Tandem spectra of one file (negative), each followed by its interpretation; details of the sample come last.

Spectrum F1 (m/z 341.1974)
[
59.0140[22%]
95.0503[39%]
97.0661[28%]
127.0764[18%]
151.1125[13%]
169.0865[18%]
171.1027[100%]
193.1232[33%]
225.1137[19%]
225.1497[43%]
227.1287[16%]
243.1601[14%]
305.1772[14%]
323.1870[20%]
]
C18H29O6-; most likely C18H30O6 as [M-H]-. No structure assigned. CE 27.5.
Fragment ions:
  m/z 59.0140 C2H3O2-
  m/z 95.0503 C6H7O-
  m/z 97.0661 C6H9O-
  m/z 127.0764 C7H11O2-
  m/z 151.1125 C10H15O-
  m/z 169.0865 C9H13O3-
  m/z 171.1027 C9H15O3-
  m/z 193.1232 C12H17O2-
  m/z 225.1137 C12H17O4-
  m/z 225.1497 C13H21O3-
  m/z 227.1287 C12H19O4-
  m/z 243.1601 C13H23O4-
  m/z 323.1870 C18H27O5-

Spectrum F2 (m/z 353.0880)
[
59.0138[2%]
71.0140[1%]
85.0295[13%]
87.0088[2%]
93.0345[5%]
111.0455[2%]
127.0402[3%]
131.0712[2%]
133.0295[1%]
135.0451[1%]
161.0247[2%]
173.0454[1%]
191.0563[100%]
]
Level 2: Chlorogenic Acid | C16H18O9 | [M-H]- | c1cc(C=CC(=O)OC2CC(O)(C(=O)O)CC(O)C2O)cc(O)c1O Could also be 1-Caffeoylquinic acid (O=C(C=Cc1ccc(O)c(O)c1)OC1(C(=O)O)CC(O)C(O)C(O)C1). Class: Organic oxygen compounds / Organooxygen compounds. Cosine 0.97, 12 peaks. CE 27.5.
Fragment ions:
  m/z 59.0138 C2H3O2-
  m/z 71.0140 C3H3O2-
  m/z 85.0295 C4H5O2-
  m/z 87.0088 C3H3O3-
  m/z 93.0345 C6H5O-
  m/z 111.0455 C6H7O2-
  m/z 127.0402 C6H7O3-
  m/z 133.0295 C8H5O2-
  m/z 135.0451 C8H7O2-
  m/z 161.0247 C9H5O3-
  m/z 173.0454 C7H9O5-
  m/z 191.0563 C7H11O6-

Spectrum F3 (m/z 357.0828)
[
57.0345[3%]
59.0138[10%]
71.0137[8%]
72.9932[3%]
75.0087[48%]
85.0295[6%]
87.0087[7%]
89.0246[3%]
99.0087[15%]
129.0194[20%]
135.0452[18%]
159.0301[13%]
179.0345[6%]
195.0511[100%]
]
C15H17O10-; most likely C15H18O10 as [M-H]-. No structure assigned. CE 27.5.
Fragment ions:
  m/z 59.0138 C2H3O2-
  m/z 71.0137 C3H3O2-
  m/z 75.0087 C2H3O3-
  m/z 85.0295 C4H5O2-
  m/z 87.0087 C3H3O3-
  m/z 99.0087 C4H3O3-
  m/z 129.0194 C5H5O4-
  m/z 135.0452 C8H7O2-
  m/z 159.0301 C6H7O5-
  m/z 179.0345 C9H7O4-
  m/z 195.0511 C6H11O7-
Possible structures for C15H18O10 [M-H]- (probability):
  O=C(C=Cc1ccc(O)c(O)c1)OC(C(=O)O)C(O)C(O)C(O)CO (in silico): 12%
  O=C(C=Cc1ccc(O)c(O)c1)OCC(O)C(O)C(O)C(O)C(=O)O (in silico): 7%
  O=C(C=Cc1ccc(O)c(O)c1)OC(=O)C(O)C(O)C(O)C(O)CO: 4%
  other: 77%

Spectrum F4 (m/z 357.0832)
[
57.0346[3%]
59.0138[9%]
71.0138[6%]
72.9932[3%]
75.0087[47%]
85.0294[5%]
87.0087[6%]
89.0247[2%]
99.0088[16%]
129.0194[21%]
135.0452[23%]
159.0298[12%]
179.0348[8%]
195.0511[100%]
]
C15H17O10-; most likely C15H18O10 as [M-H]-. No structure assigned. CE 27.5.
Fragment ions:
  m/z 59.0138 C2H3O2-
  m/z 71.0138 C3H3O2-
  m/z 75.0087 C2H3O3-
  m/z 85.0294 C4H5O2-
  m/z 87.0087 C3H3O3-
  m/z 99.0088 C4H3O3-
  m/z 129.0194 C5H5O4-
  m/z 135.0452 C8H7O2-
  m/z 159.0298 C6H7O5-
  m/z 179.0348 C9H7O4-
  m/z 195.0511 C6H11O7-
Possible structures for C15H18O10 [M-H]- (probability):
  O=C(C=Cc1ccc(O)c(O)c1)OC(C(=O)O)C(O)C(O)C(O)CO (in silico): 12%
  O=C(C=Cc1ccc(O)c(O)c1)OCC(O)C(O)C(O)C(O)C(=O)O (in silico): 7%
  O=C(C=Cc1ccc(O)c(O)c1)OC(=O)C(O)C(O)C(O)C(O)CO: 4%
  other: 77%

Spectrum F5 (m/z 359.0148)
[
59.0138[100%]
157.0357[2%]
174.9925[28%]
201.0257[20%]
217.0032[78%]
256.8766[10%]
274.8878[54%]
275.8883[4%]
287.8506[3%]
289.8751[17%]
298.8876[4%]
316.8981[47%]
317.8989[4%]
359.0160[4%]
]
No annotation. CE 27.5.

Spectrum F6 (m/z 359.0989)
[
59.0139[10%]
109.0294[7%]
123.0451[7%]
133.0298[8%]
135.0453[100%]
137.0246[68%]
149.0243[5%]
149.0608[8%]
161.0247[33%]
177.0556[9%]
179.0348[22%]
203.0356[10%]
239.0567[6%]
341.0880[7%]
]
C15H19O10-; most likely C15H20O10 as [M-H]-. No structure assigned. CE 27.5.
Fragment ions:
  m/z 59.0139 C2H3O2-
  m/z 109.0294 C6H5O2-
  m/z 123.0451 C7H7O2-
  m/z 133.0298 C8H5O2-
  m/z 135.0453 C8H7O2-
  m/z 137.0246 C7H5O3-
  m/z 149.0243 C8H5O3-
  m/z 149.0608 C9H9O2-
  m/z 161.0247 C9H5O3-
  m/z 177.0556 C10H9O3-
  m/z 179.0348 C9H7O4-
  m/z 239.0567 C11H11O6-
  m/z 341.0880 C15H17O9-

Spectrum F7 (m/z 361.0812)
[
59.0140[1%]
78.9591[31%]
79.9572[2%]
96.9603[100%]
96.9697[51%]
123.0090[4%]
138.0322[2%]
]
Unassigned. CE 27.5.

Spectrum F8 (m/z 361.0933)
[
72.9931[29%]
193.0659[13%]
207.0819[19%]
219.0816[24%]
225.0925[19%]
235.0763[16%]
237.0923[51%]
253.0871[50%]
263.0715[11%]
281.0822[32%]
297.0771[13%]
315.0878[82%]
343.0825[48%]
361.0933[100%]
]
Ion formula C18H17O8-; adduct and structure open. CE 27.5.
Fragment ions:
  m/z 72.9931 C2HO3-
  m/z 193.0659 C14H9O-
  m/z 207.0819 C15H11O-
  m/z 219.0816 C16H11O-
  m/z 225.0925 C15H13O2-
  m/z 235.0763 C16H11O2-
  m/z 237.0923 C16H13O2-
  m/z 253.0871 C16H13O3-
  m/z 263.0715 C17H11O3-
  m/z 281.0822 C17H13O4-
  m/z 297.0771 C17H13O5-
  m/z 315.0878 C17H15O6-
  m/z 343.0825 C18H15O7-
  m/z 361.0933 C18H17O8- (precursor)

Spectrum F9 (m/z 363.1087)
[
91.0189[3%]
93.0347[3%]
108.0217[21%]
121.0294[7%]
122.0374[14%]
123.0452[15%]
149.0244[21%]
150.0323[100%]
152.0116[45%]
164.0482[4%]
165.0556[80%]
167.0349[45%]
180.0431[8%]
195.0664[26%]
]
Ion formula C18H19O8-; adduct and structure open. Class: Benzene and substituted derivatives. CE 27.5.
Fragment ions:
  m/z 108.0217 C6H4O2-•
  m/z 121.0294 C7H5O2-
  m/z 122.0374 C7H6O2-•
  m/z 123.0452 C7H7O2-
  m/z 149.0244 C8H5O3-
  m/z 150.0323 C8H6O3-•
  m/z 152.0116 C7H4O4-•
  m/z 165.0556 C9H9O3-
  m/z 167.0349 C8H7O4-
  m/z 195.0664 C10H11O4-

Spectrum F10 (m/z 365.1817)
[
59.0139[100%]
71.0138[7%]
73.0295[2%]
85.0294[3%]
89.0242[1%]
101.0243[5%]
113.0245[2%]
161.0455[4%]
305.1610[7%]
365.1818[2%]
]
Ion formula C16H29O9-; adduct and structure open. Class: Fatty Acyls. CE 27.5.
Fragment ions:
  m/z 59.0139 C2H3O2-
  m/z 71.0138 C3H3O2-
  m/z 101.0243 C4H5O3-
  m/z 305.1610 C14H25O7-
  m/z 365.1818 C16H29O9- (precursor)

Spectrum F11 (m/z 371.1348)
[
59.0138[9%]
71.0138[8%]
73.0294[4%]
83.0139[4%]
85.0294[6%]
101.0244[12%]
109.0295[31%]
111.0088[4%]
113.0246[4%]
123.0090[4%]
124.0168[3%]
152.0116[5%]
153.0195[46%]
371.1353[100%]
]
C17H23O9-; most likely C17H24O9 as [M-H]-. No structure assigned. CE 27.5.
Fragment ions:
  m/z 59.0138 C2H3O2-
  m/z 71.0138 C3H3O2-
  m/z 73.0294 C3H5O2-
  m/z 83.0139 C4H3O2-
  m/z 85.0294 C4H5O2-
  m/z 101.0244 C4H5O3-
  m/z 109.0295 C6H5O2-
  m/z 111.0088 C5H3O3-
  m/z 113.0246 C5H5O3-
  m/z 152.0116 C7H4O4-•
  m/z 153.0195 C7H5O4-
  m/z 371.1353 C17H23O9- (precursor)
Possible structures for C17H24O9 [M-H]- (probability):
  CCCCOC1OC(COC(=O)c2ccc(O)c(O)c2)C(O)C(O)C1O (in silico): 12%
  CCC(C)OC1OC(COC(=O)c2ccc(O)c(O)c2)C(O)C(O)C1O (in silico): 11%
  other: 77%

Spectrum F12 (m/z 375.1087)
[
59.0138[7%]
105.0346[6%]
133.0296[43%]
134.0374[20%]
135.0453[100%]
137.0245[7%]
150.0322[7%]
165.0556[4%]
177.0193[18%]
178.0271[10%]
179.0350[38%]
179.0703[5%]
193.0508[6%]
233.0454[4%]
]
C19H19O8-; most likely C19H20O8 as [M-H]-. No structure assigned. CE 27.5.
Fragment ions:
  m/z 59.0138 C2H3O2-
  m/z 105.0346 C7H5O-
  m/z 133.0296 C8H5O2-
  m/z 134.0374 C8H6O2-•
  m/z 135.0453 C8H7O2-
  m/z 137.0245 C7H5O3-
  m/z 165.0556 C9H9O3-
  m/z 177.0193 C9H5O4-
  m/z 179.0350 C9H7O4-
  m/z 193.0508 C10H9O4-
  m/z 233.0454 C12H9O5-

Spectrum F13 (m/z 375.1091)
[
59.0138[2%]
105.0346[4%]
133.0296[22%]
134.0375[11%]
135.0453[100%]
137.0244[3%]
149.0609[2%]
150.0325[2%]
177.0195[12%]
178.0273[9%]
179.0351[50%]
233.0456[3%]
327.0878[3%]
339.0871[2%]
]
C19H19O8-; most likely C19H20O8 as [M-H]-. No structure assigned. CE 27.5.
Fragment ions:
  m/z 133.0296 C8H5O2-
  m/z 134.0375 C8H6O2-•
  m/z 135.0453 C8H7O2-
  m/z 177.0195 C9H5O4-
  m/z 179.0351 C9H7O4-

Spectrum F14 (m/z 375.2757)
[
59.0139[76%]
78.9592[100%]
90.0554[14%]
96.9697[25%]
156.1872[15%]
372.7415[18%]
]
No annotation. CE 27.5.

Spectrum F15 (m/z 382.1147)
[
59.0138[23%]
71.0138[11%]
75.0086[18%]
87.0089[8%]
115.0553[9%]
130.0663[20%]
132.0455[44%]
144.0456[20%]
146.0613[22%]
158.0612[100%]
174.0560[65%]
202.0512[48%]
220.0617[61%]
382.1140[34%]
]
C17H20NO9-; most likely C17H21NO9 as [M-H]-. No structure assigned. CE 27.5.
Fragment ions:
  m/z 59.0138 C2H3O2-
  m/z 71.0138 C3H3O2-
  m/z 75.0086 C2H3O3-
  m/z 87.0089 C3H3O3-
  m/z 115.0553 C9H7-
  m/z 130.0663 C9H8N-
  m/z 132.0455 C8H6NO-
  m/z 144.0456 C9H6NO-
  m/z 146.0613 C9H8NO-
  m/z 158.0612 C10H8NO-
  m/z 174.0560 C10H8NO2-
  m/z 202.0512 C11H8NO3-
  m/z 220.0617 C11H10NO4-
  m/z 382.1140 C17H20NO9- (precursor)
Possible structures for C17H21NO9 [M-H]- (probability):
  O=C(O)C(Cc1c[nH]c2ccc(O)cc12)OC1OC(CO)C(O)C(O)C1O (in silico): 9%
  O=C(O)C(CC1C(=O)Nc2ccccc21)OC1OC(CO)C(O)C(O)C1O (in silico): 3%
  other: 88%

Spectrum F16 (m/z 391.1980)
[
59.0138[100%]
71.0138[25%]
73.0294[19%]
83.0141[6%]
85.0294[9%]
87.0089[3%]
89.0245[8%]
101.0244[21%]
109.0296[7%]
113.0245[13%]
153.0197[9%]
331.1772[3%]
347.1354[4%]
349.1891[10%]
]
C18H31O9-; most likely C18H32O9 as [M-H]-. No structure assigned. CE 27.5.
Fragment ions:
  m/z 59.0138 C2H3O2-
  m/z 71.0138 C3H3O2-
  m/z 73.0294 C3H5O2-
  m/z 83.0141 C4H3O2-
  m/z 85.0294 C4H5O2-
  m/z 89.0245 C3H5O3-
  m/z 101.0244 C4H5O3-
  m/z 109.0296 C6H5O2-
  m/z 113.0245 C5H5O3-
  m/z 153.0197 C7H5O4-
  m/z 347.1354 C15H23O9-

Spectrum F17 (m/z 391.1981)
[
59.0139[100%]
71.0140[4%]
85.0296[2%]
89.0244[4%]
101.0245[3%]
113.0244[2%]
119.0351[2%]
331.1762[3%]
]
Ion formula C18H31O9-; adduct and structure open. CE 27.5.
Fragment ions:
  m/z 59.0139 C2H3O2-
  m/z 89.0244 C3H5O3-

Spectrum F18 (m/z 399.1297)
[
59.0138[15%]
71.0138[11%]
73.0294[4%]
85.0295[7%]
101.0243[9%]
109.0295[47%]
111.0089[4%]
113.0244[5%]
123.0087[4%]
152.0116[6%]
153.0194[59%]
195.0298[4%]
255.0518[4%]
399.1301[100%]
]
C18H23O10-; most likely C18H24O10 as [M-H]-. No structure assigned. CE 27.5.
Fragment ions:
  m/z 59.0138 C2H3O2-
  m/z 71.0138 C3H3O2-
  m/z 73.0294 C3H5O2-
  m/z 85.0295 C4H5O2-
  m/z 101.0243 C4H5O3-
  m/z 109.0295 C6H5O2-
  m/z 111.0089 C5H3O3-
  m/z 113.0244 C5H5O3-
  m/z 152.0116 C7H4O4-•
  m/z 153.0194 C7H5O4-
  m/z 195.0298 C9H7O5-
  m/z 255.0518 C11H11O7-
  m/z 399.1301 C18H23O10- (precursor)

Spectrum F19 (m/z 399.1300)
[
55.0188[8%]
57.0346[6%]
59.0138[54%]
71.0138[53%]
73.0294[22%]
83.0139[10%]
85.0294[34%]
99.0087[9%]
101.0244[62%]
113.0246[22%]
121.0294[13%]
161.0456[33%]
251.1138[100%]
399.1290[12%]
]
C18H23O10-; most likely C18H24O10 as [M-H]-. No structure assigned. CE 27.5.
Fragment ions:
  m/z 55.0188 C3H3O-
  m/z 57.0346 C3H5O-
  m/z 59.0138 C2H3O2-
  m/z 71.0138 C3H3O2-
  m/z 73.0294 C3H5O2-
  m/z 83.0139 C4H3O2-
  m/z 85.0294 C4H5O2-
  m/z 99.0087 C4H3O3-
  m/z 101.0244 C4H5O3-
  m/z 113.0246 C5H5O3-
  m/z 121.0294 C7H5O2-
  m/z 161.0456 C6H9O5-
  m/z 251.1138 C10H19O7-
  m/z 399.1290 C18H23O10- (precursor)

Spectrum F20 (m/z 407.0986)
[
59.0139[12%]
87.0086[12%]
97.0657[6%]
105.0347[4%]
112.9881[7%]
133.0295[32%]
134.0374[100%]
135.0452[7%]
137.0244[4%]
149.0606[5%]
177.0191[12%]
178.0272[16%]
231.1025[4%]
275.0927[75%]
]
C19H19O10-; most likely C19H20O10 as [M-H]-. No structure assigned. CE 27.5.
Fragment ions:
  m/z 59.0139 C2H3O2-
  m/z 87.0086 C3H3O3-
  m/z 97.0657 C6H9O-
  m/z 112.9881 C4HO4-
  m/z 133.0295 C8H5O2-
  m/z 134.0374 C8H6O2-•
  m/z 135.0452 C8H7O2-
  m/z 137.0244 C7H5O3-
  m/z 149.0606 C9H9O2-
  m/z 177.0191 C9H5O4-
  m/z 178.0272 C9H6O4-•
  m/z 275.0927 C15H15O5-

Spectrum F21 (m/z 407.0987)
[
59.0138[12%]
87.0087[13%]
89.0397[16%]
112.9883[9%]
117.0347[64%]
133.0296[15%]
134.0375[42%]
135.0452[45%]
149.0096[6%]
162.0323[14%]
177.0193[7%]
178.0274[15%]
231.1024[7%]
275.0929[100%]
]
C19H19O10-; most likely C19H20O10 as [M-H]-. No structure assigned. CE 27.5.
Fragment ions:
  m/z 59.0138 C2H3O2-
  m/z 87.0087 C3H3O3-
  m/z 89.0397 C7H5-
  m/z 112.9883 C4HO4-
  m/z 117.0347 C8H5O-
  m/z 133.0296 C8H5O2-
  m/z 134.0375 C8H6O2-•
  m/z 135.0452 C8H7O2-
  m/z 149.0096 C4H5O6-
  m/z 162.0323 C9H6O3-•
  m/z 177.0193 C9H5O4-
  m/z 178.0274 C9H6O4-•
  m/z 231.1024 C14H15O3-
  m/z 275.0929 C15H15O5-

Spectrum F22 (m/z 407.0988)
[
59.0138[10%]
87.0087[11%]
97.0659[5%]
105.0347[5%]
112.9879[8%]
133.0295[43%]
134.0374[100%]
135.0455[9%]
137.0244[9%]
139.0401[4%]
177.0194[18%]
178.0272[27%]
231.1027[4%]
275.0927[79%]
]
C19H19O10-; most likely C19H20O10 as [M-H]-. No structure assigned. CE 27.5.
Fragment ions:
  m/z 59.0138 C2H3O2-
  m/z 87.0087 C3H3O3-
  m/z 97.0659 C6H9O-
  m/z 105.0347 C7H5O-
  m/z 112.9879 C4HO4-
  m/z 133.0295 C8H5O2-
  m/z 134.0374 C8H6O2-•
  m/z 135.0455 C8H7O2-
  m/z 137.0244 C7H5O3-
  m/z 177.0194 C9H5O4-
  m/z 178.0272 C9H6O4-•
  m/z 231.1027 C14H15O3-
  m/z 275.0927 C15H15O5-

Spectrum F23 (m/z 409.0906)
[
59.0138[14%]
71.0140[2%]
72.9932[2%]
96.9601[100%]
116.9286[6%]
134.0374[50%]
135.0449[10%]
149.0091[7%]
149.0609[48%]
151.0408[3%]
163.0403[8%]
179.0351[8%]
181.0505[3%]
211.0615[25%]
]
No confident match or formula. CE 27.5.

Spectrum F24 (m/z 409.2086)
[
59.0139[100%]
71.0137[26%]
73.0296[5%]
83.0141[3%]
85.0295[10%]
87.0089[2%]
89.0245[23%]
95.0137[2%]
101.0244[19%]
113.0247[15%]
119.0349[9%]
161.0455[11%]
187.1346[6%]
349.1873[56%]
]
Ion formula C18H33O10-; adduct and structure open. CE 27.5.
Fragment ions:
  m/z 59.0139 C2H3O2-
  m/z 71.0137 C3H3O2-
  m/z 73.0296 C3H5O2-
  m/z 85.0295 C4H5O2-
  m/z 89.0245 C3H5O3-
  m/z 101.0244 C4H5O3-
  m/z 113.0247 C5H5O3-
  m/z 119.0349 C4H7O4-
  m/z 161.0455 C6H9O5-
  m/z 187.1346 C10H19O3-
  m/z 349.1873 C16H29O8-

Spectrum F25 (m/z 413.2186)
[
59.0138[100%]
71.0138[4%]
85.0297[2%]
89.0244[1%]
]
C21H33O8-; most likely C21H34O8 as [M-H]-. No structure assigned. CE 27.5.
Fragment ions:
  m/z 59.0138 C2H3O2-
  m/z 71.0138 C3H3O2-
Possible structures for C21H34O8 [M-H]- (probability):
  CC(=O)OC1C(OC(C)CCC2C(C)=CC(=O)CC2(C)C)OC(CO)C(O)C1O (in silico): 10%
  other: 90%

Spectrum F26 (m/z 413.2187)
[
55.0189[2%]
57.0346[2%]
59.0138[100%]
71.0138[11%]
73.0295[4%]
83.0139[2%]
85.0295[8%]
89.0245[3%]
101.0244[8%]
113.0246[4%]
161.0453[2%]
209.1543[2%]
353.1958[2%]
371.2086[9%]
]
C21H33O8-; most likely C21H34O8 as [M-H]-. No structure assigned. CE 27.5.
Fragment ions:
  m/z 59.0138 C2H3O2-
  m/z 71.0138 C3H3O2-
  m/z 73.0295 C3H5O2-
  m/z 85.0295 C4H5O2-
  m/z 101.0244 C4H5O3-
  m/z 113.0246 C5H5O3-
  m/z 371.2086 C19H31O7-
Possible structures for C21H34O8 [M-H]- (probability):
  CC(=O)OC1C(OC(C)CCC2C(C)=CC(=O)CC2(C)C)OC(CO)C(O)C1O (in silico): 10%
  other: 90%

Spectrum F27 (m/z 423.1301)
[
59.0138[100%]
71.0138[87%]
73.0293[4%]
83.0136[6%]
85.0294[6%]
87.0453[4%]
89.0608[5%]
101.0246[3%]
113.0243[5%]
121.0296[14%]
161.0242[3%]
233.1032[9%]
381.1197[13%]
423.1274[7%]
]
C20H23O10-; most likely C20H24O10 as [M-H]-. No structure assigned. CE 27.5.
Fragment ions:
  m/z 59.0138 C2H3O2-
  m/z 71.0138 C3H3O2-
  m/z 73.0293 C3H5O2-
  m/z 83.0136 C4H3O2-
  m/z 85.0294 C4H5O2-
  m/z 89.0608 C4H9O2-
  m/z 113.0243 C5H5O3-
  m/z 121.0296 C7H5O2-
  m/z 233.1032 C10H17O6-
  m/z 381.1197 C18H21O9-
  m/z 423.1274 C20H23O10- (precursor)

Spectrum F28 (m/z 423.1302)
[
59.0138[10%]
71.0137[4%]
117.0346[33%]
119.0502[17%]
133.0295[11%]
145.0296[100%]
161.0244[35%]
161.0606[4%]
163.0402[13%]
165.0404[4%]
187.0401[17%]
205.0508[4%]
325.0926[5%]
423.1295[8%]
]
C20H23O10-; most likely C20H24O10 as [M-H]-. No structure assigned. Class: Cinnamic acids and derivatives. CE 27.5.
Fragment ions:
  m/z 59.0138 C2H3O2-
  m/z 71.0137 C3H3O2-
  m/z 117.0346 C8H5O-
  m/z 119.0502 C8H7O-
  m/z 133.0295 C8H5O2-
  m/z 145.0296 C9H5O2-
  m/z 161.0244 C9H5O3-
  m/z 161.0606 C10H9O2-
  m/z 163.0402 C9H7O3-
  m/z 165.0404 C5H9O6-
  m/z 187.0401 C11H7O3-
  m/z 205.0508 C11H9O4-
  m/z 325.0926 C15H17O8-
  m/z 423.1295 C20H23O10- (precursor)

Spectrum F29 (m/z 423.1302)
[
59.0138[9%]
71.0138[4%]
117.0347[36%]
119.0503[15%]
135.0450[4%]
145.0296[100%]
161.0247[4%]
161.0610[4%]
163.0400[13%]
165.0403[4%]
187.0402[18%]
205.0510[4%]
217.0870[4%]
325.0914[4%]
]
C20H23O10-; most likely C20H24O10 as [M-H]-. No structure assigned. CE 27.5.
Fragment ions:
  m/z 59.0138 C2H3O2-
  m/z 71.0138 C3H3O2-
  m/z 117.0347 C8H5O-
  m/z 119.0503 C8H7O-
  m/z 145.0296 C9H5O2-
  m/z 161.0247 C9H5O3-
  m/z 163.0400 C9H7O3-
  m/z 187.0402 C11H7O3-

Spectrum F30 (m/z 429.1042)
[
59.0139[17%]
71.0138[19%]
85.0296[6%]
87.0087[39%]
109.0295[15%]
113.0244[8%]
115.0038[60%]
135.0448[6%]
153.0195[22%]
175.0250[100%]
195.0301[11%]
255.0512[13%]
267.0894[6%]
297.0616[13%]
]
Ion formula probably C18H21O12-. CE 27.5.
Fragment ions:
  m/z 59.0139 C2H3O2-
  m/z 71.0138 C3H3O2-
  m/z 85.0296 C4H5O2-
  m/z 87.0087 C3H3O3-
  m/z 109.0295 C6H5O2-
  m/z 113.0244 C5H5O3-
  m/z 115.0038 C4H3O4-
  m/z 135.0448 C8H7O2-
  m/z 153.0195 C7H5O4-
  m/z 175.0250 C6H7O6-
  m/z 195.0301 C9H7O5-
  m/z 255.0512 C11H11O7-
  m/z 297.0616 C13H13O8-

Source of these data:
Organism listed for the study: Alsophila spinulosa
Mass spectrometer: Q Exactive
Dataset: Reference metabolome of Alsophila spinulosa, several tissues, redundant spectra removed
